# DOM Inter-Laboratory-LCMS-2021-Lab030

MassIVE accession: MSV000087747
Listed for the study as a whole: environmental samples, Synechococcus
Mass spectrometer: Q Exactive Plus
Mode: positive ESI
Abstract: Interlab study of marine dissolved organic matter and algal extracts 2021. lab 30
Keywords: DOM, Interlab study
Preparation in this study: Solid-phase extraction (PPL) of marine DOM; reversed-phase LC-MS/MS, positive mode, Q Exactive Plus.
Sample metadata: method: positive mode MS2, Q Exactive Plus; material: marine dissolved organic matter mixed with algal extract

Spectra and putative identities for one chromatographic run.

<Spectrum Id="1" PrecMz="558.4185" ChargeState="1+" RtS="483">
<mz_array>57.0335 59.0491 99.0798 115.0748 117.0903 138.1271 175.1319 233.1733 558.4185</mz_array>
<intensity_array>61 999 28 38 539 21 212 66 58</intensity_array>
<assignment>"C3H5O+" "C3H7O+" "" "" "C6H13O2+" "" "C9H19O3+" "C12H25O4+" "C27H60NO10+ (precursor)"</assignment>
</Spectrum>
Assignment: PPG (9), CC(O)COC(C)COC(C)COC(C)COC(C)COC(C)COC(C)COC(C)COC(C)CO; C27H56O10, [M+NH4]+. No standard was run. Class: Organooxygen compounds. Confidence 0.97.
Candidates for C27H56O10 [M+NH4]+, with the chance of each: PPG (9), CC(O)COC(C)COC(C)COC(C)COC(C)COC(C)COC(C)COC(C)COC(C)CO 0.97; something else 0.03

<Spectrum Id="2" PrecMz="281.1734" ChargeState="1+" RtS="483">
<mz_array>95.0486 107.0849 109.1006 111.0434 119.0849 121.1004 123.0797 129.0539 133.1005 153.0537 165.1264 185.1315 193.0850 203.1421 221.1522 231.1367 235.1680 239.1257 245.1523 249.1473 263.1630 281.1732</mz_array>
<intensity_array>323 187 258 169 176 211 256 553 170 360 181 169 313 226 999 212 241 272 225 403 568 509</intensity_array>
<assignment>"C6H7O+" "C8H11+" "C8H13+" "C6H7O2+" "C9H11+" "" "C8H11O+" "C6H9O3+" "C10H13+" "C8H9O3+" "C11H17O+" "C14H17+ loss of C2H8O4" "C11H13O3+ loss of C5H12O" "C14H19O+ loss of C2H6O3" "C14H21O2+ loss of C2H4O2" "C15H19O2+ loss of CH6O2" "C15H23O2+ loss of CH2O2" "C13H19O4+ loss of C3H6" "C16H21O2+ loss of 2 H2O" "C15H21O3+ loss of CH4O" "C16H23O3+ loss of H2O" "C16H25O4+ (precursor)"</assignment>
</Spectrum>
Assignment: The ion is C16H25O4+. Confidence 1.00.

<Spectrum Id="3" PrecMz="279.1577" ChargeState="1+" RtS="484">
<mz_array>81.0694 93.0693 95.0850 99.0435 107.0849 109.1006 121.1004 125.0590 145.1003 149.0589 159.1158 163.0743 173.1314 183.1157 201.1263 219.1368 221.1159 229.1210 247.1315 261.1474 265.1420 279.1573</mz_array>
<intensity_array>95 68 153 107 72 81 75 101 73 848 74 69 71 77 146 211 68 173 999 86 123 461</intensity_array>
<assignment>"C6H9+" "C7H9+" "C7H11+" "C5H7O2+" "C8H11+" "C8H13+" "" "C7H9O2+" "C11H13+" "C9H9O2+" "C12H15+" "C10H11O2+" "C13H17+" "C14H15+ loss of C2H8O4" "C14H17O+ loss of C2H6O3" "C14H19O2+ loss of C2H4O2" "C13H17O3+ loss of C3H6O" "C15H17O2+ loss of CH6O2" "C15H19O3+ loss of CH4O" "C16H21O3+ loss of H2O" "C15H21O4+ loss of CH2" "C16H23O4+ (precursor)"</assignment>
</Spectrum>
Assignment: The ion is C16H23O4+. Confidence 1.00.

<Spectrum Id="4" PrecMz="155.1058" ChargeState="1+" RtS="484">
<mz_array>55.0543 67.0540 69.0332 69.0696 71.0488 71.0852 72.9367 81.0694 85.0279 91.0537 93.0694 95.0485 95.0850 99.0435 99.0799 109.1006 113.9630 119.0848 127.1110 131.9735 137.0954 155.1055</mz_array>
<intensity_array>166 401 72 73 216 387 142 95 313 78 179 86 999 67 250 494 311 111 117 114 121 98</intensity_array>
<assignment>"C4H7+" "C5H7+ loss of C4H8O2" "C4H5O+ loss of C5H10O" "C5H9+ loss of C4H6O2" "C4H7O+ loss of C5H8O" "C5H11+ loss of C4H4O2" "" "C6H9+ loss of C3H6O2" "C4H5O2+ loss of C5H10" "C7H7+ loss of C2H8O2" "C7H9+ loss of C2H6O2" "C6H7O+ loss of C3H8O" "C7H11+ loss of C2H4O2" "C5H7O2+ loss of C4H8" "C6H11O+ loss of C3H4O" "C8H13+ loss of CH2O2" "" "C9H11+ loss of 2 H2O" "C8H15O+ loss of CO" "" "C9H13O+ loss of H2O" "C9H15O2+ (precursor)"</assignment>
</Spectrum>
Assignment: The ion is C9H15O2+. Confidence 1.00.

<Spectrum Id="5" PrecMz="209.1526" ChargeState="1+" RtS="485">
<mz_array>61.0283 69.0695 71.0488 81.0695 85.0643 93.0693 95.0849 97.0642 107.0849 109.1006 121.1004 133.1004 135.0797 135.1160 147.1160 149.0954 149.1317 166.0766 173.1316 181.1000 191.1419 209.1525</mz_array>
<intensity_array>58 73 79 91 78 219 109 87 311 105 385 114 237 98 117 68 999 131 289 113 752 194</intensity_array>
<assignment>"C2H5O2+" "C5H9+" "C4H7O+" "C6H9+" "C5H9O+" "C7H9+" "C7H11+" "C6H9O+" "C8H11+" "C8H13+" "" "C10H13+ loss of C3H8O2" "C9H11O+ loss of C4H10O" "C10H15+ loss of C3H6O2" "C11H15+ loss of C2H6O2" "C10H13O+ loss of C3H8O" "C11H17+ loss of C2H4O2" "" "C13H17+ loss of 2 H2O" "" "C13H19O+ loss of H2O" "C13H21O2+ (precursor)"</assignment>
</Spectrum>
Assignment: The ion is C13H21O2+. Confidence 1.00.

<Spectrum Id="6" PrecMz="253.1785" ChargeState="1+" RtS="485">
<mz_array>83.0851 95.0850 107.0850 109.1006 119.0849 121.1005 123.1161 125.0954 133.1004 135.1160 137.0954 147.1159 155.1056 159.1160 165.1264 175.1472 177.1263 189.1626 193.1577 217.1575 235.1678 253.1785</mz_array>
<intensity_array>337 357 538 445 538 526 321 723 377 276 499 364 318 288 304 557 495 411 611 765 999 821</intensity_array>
<assignment>"C6H11+" "C7H11+" "C8H11+" "C8H13+" "C9H11+" "" "C9H15+" "C8H13O+" "C10H13+" "C10H15+" "C9H13O+" "C11H15+" "C9H15O2+ loss of C6H10O" "C12H15+ loss of C3H10O3" "C11H17O+ loss of C4H8O2" "C13H19+ loss of C2H6O3" "C12H17O+ loss of C3H8O2" "C14H21+ loss of CH2O2 + H2O" "C13H21O+ loss of C2H4O2" "C15H21O+ loss of 2 H2O" "C15H23O2+ loss of H2O" "C15H25O3+ (precursor)"</assignment>
</Spectrum>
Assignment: The ion is C15H25O3+. Confidence 1.00.

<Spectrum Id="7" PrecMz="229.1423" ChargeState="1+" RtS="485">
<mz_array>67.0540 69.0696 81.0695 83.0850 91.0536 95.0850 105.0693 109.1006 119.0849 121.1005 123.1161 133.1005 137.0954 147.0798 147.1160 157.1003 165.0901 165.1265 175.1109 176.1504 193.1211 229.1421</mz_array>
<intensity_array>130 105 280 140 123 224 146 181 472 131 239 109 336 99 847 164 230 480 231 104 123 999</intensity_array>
<assignment>"C5H7+" "C5H9+" "C6H9+" "C6H11+" "C7H7+" "C7H11+" "C8H9+" "C8H13+" "C9H11+" "" "C9H15+" "C10H13+ loss of C2H8O4" "C9H13O+ loss of C3H8O3" "C10H11O+ loss of C2H10O3" "C11H15+ loss of CH6O4" "C12H13+ loss of H8O4" "C10H13O2+ loss of C2H8O2" "C11H17O+ loss of CH2O2 + H2O" "C12H15O+ loss of 3 H2O" "" "C12H17O2+ loss of 2 H2O" "C12H21O4+ (precursor)"</assignment>
</Spectrum>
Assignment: The ion is C12H21O4+. Confidence 1.00.

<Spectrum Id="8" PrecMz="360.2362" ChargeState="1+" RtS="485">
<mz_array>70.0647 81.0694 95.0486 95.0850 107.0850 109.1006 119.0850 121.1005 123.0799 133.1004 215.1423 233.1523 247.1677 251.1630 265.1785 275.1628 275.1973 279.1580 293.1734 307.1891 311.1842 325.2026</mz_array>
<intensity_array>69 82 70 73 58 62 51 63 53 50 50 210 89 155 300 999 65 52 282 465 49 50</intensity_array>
<assignment>"" "C6H9+" "C6H7O+" "C7H11+" "C8H11+" "C8H13+" "C9H11+" "" "C8H11O+" "C10H13+" "C15H19O+" "C15H21O2+" "C16H23O2+" "C15H23O3+" "C16H25O3+ loss of C2H9NO3" "C17H23O3+ loss of CH11NO3" "" "C16H23O4+ loss of C2H11NO2" "C17H25O4+ loss of CH9NO2" "C18H27O4+ loss of 2 H2O + NH3" "C17H27O5+ loss of CH7NO" ""</assignment>
</Spectrum>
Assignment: Likely formula C18H30O6 ([M+NH4]+, ion C18H34NO6+). Confidence 0.99.

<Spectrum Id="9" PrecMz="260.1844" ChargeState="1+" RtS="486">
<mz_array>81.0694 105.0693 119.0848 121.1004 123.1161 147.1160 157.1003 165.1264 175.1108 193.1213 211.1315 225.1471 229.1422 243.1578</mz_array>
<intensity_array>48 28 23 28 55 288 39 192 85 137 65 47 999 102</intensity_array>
<assignment>"C6H9+" "" "" "" "C9H15+" "C11H15+" "" "C11H17O+ loss of C2H9NO3" "C12H15O+ loss of CH11NO3" "C12H17O2+ loss of CH9NO2" "C12H19O3+ loss of CH7NO" "C13H21O3+ loss of H2O + NH3" "C12H21O4+ loss of CH5N" "C13H23O4+ loss of NH3"</assignment>
</Spectrum>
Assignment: The ion is C13H26NO4+. Confidence 1.00.

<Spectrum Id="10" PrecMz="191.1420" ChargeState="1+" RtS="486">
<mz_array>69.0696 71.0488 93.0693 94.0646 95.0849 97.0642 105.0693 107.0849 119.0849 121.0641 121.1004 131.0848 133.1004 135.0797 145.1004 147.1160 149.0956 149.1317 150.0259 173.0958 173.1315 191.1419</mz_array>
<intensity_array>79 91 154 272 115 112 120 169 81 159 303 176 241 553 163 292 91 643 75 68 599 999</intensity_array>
<assignment>"C5H9+" "C4H7O+" "C7H9+ loss of C6H10O" "" "C7H11+ loss of C6H8O" "C6H9O+ loss of C7H10" "C8H9+ loss of C5H10O" "C8H11+ loss of C5H8O" "C9H11+ loss of C4H8O" "C8H9O+ loss of C5H10" "" "C10H11+ loss of C3H8O" "C10H13+ loss of C3H6O" "C9H11O+ loss of C4H8" "C11H13+ loss of C2H6O" "C11H15+ loss of C2H4O" "C10H13O+ loss of C3H6" "C11H17+ loss of C2H2O" "" "" "C13H17+ loss of H2O" "C13H19O+ (precursor)"</assignment>
</Spectrum>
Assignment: The ion is C13H19O+. Confidence 1.00.

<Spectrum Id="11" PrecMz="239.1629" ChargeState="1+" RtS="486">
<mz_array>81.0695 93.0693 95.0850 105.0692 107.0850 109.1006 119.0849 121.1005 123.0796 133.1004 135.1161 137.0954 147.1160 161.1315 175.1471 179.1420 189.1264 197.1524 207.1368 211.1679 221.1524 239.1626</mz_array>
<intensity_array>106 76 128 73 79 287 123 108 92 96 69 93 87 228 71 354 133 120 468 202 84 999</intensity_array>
<assignment>"C6H9+" "C7H9+" "C7H11+" "C8H9+" "C8H11+" "C8H13+" "C9H11+" "" "C8H11O+" "C10H13+" "C10H15+" "C9H13O+" "C11H15+ loss of C3H8O3" "C12H17+ loss of C2H6O3" "C13H19+ loss of CH2O2 + H2O" "C12H19O+ loss of C2H4O2" "C13H17O+ loss of CH6O2" "C12H21O2+ loss of C2H2O" "C13H19O2+ loss of CH4O" "C13H23O2+ loss of CO" "C14H21O2+ loss of H2O" "C14H23O3+ (precursor)"</assignment>
</Spectrum>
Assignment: The ion is C14H23O3+. Confidence 1.00.

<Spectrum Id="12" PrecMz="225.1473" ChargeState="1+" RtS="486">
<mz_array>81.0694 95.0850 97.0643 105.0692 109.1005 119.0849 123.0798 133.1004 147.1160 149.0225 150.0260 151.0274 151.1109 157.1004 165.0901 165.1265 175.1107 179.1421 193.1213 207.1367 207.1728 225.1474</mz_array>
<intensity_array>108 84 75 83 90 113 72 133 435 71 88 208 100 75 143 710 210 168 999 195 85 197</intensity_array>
<assignment>"C6H9+" "C7H11+" "C6H9O+" "C8H9+" "C8H13+" "C9H11+" "C8H11O+" "C10H13+ loss of C3H8O3" "C11H15+ loss of C2H6O3" "" "" "" "C10H15O+ loss of C3H6O2" "C12H13+ loss of CH8O3" "C10H13O2+ loss of C3H8O" "C11H17O+ loss of C2H4O2" "C12H15O+ loss of CH6O2" "C12H19O+ loss of CH2O2" "C12H17O2+ loss of CH4O" "C13H19O2+ loss of H2O" "" "C13H21O3+ (precursor)"</assignment>
</Spectrum>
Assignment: The ion is C13H21O3+. Confidence 1.00.

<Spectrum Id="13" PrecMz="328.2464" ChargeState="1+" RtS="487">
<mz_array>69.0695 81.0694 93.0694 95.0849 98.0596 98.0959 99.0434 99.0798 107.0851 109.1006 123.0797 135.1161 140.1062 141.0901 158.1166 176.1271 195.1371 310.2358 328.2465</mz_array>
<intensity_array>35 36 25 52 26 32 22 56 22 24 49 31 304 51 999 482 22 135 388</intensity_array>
<assignment>"" "" "" "" "" "" "" "" "C8H11+" "" "C8H11O+" "C10H15+" "C8H14NO+" "" "C8H16NO2+" "C8H18NO3+" "" "C18H32NO3+ loss of H2O" "C18H34NO4+ (precursor)"</assignment>
</Spectrum>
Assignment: [M+H]+ of C18H33NO4; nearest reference CC(C)CC1NC(=O)CCCCCCCC(C)OC(=O)CC1O, or a close isomer.

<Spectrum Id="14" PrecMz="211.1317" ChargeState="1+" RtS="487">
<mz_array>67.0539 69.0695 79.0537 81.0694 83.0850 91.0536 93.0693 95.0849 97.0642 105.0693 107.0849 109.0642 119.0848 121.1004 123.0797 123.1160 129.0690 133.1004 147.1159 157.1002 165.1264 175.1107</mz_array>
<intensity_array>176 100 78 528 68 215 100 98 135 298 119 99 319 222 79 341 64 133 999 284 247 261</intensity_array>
<assignment>"C5H7+" "C5H9+" "C6H7+" "C6H9+" "C6H11+" "C7H7+" "C7H9+" "C7H11+" "C6H9O+" "C8H9+" "C8H11+" "C7H9O+" "C9H11+ loss of C3H8O3" "" "C8H11O+ loss of C4H8O2" "C9H15+ loss of C3H4O3" "C10H9+ loss of C2H10O3" "C10H13+ loss of C2H6O3" "C11H15+ loss of CH2O2 + H2O" "C12H13+ loss of 3 H2O" "C11H17O+ loss of CH2O2" "C12H15O+ loss of 2 H2O"</assignment>
</Spectrum>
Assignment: The ion is C12H19O3+. Confidence 1.00.

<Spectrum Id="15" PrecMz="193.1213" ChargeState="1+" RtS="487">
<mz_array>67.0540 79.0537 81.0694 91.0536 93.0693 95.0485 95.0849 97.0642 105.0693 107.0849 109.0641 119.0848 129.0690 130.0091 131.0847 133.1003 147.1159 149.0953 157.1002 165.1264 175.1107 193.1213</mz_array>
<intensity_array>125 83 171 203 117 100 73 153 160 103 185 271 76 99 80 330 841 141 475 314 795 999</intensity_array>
<assignment>"C5H7+" "C6H7+" "C6H9+" "C7H7+" "C7H9+" "C6H7O+ loss of C6H10O" "C7H11+ loss of C5H6O2" "C6H9O+ loss of C6H8O" "C8H9+ loss of C4H8O2" "C8H11+ loss of C4H6O2" "C7H9O+ loss of C5H8O" "C9H11+ loss of C3H6O2" "C10H9+ loss of C2H8O2" "" "C10H11+ loss of C2H6O2" "C10H13+ loss of C2H4O2" "C11H15+ loss of CH2O2" "C10H13O+ loss of C2H4O" "C12H13+ loss of 2 H2O" "C11H17O+ loss of CO" "C12H15O+ loss of H2O" "C12H17O2+ (precursor)"</assignment>
</Spectrum>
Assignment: The ion is C12H17O2+. Confidence 1.00. Co-elutes with 12, which gives this ion as a fragment: possibly formed in the source.

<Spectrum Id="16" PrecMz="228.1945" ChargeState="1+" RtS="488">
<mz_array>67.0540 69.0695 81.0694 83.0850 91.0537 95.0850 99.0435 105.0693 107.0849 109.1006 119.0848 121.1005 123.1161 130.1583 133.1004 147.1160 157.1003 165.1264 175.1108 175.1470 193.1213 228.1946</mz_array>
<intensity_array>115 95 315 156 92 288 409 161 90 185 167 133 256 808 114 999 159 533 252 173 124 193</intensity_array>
<assignment>"C5H7+" "C5H9+" "C6H9+" "C6H11+" "C7H7+" "C7H11+" "C5H7O2+" "C8H9+" "C8H11+" "C8H13+" "C9H11+" "" "C9H15+" "" "C10H13+ loss of C3H13NO2" "C11H15+ loss of C2H11NO2" "" "C11H17O+ loss of C2H9NO" "" "C13H19+ loss of 2 H2O + NH3" "" "C13H26NO2+ (precursor)"</assignment>
</Spectrum>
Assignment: The ion is C13H26NO2+. Confidence 1.00.

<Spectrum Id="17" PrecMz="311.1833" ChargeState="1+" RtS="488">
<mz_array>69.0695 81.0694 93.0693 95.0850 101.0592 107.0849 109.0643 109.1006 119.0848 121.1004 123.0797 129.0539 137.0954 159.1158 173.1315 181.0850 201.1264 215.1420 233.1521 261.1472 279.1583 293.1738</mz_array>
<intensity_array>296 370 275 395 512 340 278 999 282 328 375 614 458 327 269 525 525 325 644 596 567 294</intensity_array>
<assignment>"C5H9+" "C6H9+" "C7H9+" "C7H11+" "C5H9O2+" "C8H11+" "C7H9O+" "C8H13+" "C9H11+" "" "C8H11O+" "C6H9O3+" "C9H13O+" "C12H15+" "C13H17+" "C10H13O3+" "C14H17O+" "C15H19O+ loss of C2H8O4" "C15H21O2+ loss of C2H6O3" "C16H21O3+ loss of CH6O2" "C16H23O4+ loss of CH4O" "C17H25O4+ loss of H2O"</assignment>
</Spectrum>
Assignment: The ion is C17H27O5+. Confidence 0.96.

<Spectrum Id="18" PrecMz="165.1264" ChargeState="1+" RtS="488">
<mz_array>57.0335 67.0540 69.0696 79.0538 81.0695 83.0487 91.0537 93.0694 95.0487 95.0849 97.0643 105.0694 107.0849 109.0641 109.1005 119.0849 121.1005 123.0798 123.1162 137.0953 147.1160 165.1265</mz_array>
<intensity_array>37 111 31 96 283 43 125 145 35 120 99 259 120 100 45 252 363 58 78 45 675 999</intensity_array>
<assignment>"C3H5O+" "C5H7+ loss of C6H10O" "C5H9+ loss of C6H8O" "C6H7+ loss of C5H10O" "C6H9+ loss of C5H8O" "C5H7O+ loss of C6H10" "C7H7+ loss of C4H10O" "C7H9+ loss of C4H8O" "C6H7O+ loss of C5H10" "C7H11+ loss of C4H6O" "C6H9O+ loss of C5H8" "C8H9+ loss of C3H8O" "C8H11+ loss of C3H6O" "C7H9O+ loss of C4H8" "C8H13+ loss of C3H4O" "C9H11+ loss of C2H6O" "" "C8H11O+ loss of C3H6" "C9H15+ loss of C2H2O" "C9H13O+ loss of C2H4" "C11H15+ loss of H2O" "C11H17O+ (precursor)"</assignment>
</Spectrum>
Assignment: The ion is C11H17O+. Class: Organooxygen compounds. Confidence 1.00.

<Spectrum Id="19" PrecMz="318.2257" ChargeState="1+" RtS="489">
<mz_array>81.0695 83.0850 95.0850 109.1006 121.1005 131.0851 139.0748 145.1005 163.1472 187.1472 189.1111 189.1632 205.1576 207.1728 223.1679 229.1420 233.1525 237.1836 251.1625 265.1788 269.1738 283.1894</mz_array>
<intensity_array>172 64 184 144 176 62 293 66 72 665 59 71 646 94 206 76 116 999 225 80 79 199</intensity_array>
<assignment>"C6H9+" "C6H11+" "C7H11+" "C8H13+" "" "C10H11+" "C8H11O2+" "C11H13+" "C12H19+" "C14H19+" "C9H17O4+" "C14H21+" "C14H21O+" "C14H23O+" "C14H23O2+ loss of C2H9NO3" "C12H21O4+ loss of C4H11NO" "C15H21O2+ loss of CH11NO3" "C15H25O2+ loss of CH7NO3" "C15H23O3+ loss of CH9NO2" "C16H25O3+ loss of 2 H2O + NH3" "C15H25O4+ loss of CH7NO" "C16H27O4+ loss of H2O + NH3"</assignment>
</Spectrum>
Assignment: The ion is C16H32NO5+. Confidence 1.00.

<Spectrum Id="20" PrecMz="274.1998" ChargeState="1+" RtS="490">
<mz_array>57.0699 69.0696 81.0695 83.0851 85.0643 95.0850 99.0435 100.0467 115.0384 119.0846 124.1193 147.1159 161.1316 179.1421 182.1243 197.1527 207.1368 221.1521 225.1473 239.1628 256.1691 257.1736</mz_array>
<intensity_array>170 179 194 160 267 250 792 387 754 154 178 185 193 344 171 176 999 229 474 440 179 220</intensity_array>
<assignment>"C4H9+" "C5H9+" "C6H9+" "C6H11+" "C5H9O+" "C7H11+" "C5H7O2+" "" "C5H7O3+" "C9H11+" "" "C11H15+" "C12H17+" "C12H19O+ loss of C2H9NO3" "" "C12H21O2+ loss of C2H7NO2" "C13H19O2+ loss of CH9NO2" "C14H21O2+ loss of 2 H2O + NH3" "C13H21O3+ loss of CH7NO" "C14H23O3+ loss of H2O + NH3" "" "C14H25O4+ loss of NH3"</assignment>
</Spectrum>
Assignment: The ion is C14H28NO4+. Confidence 1.00.
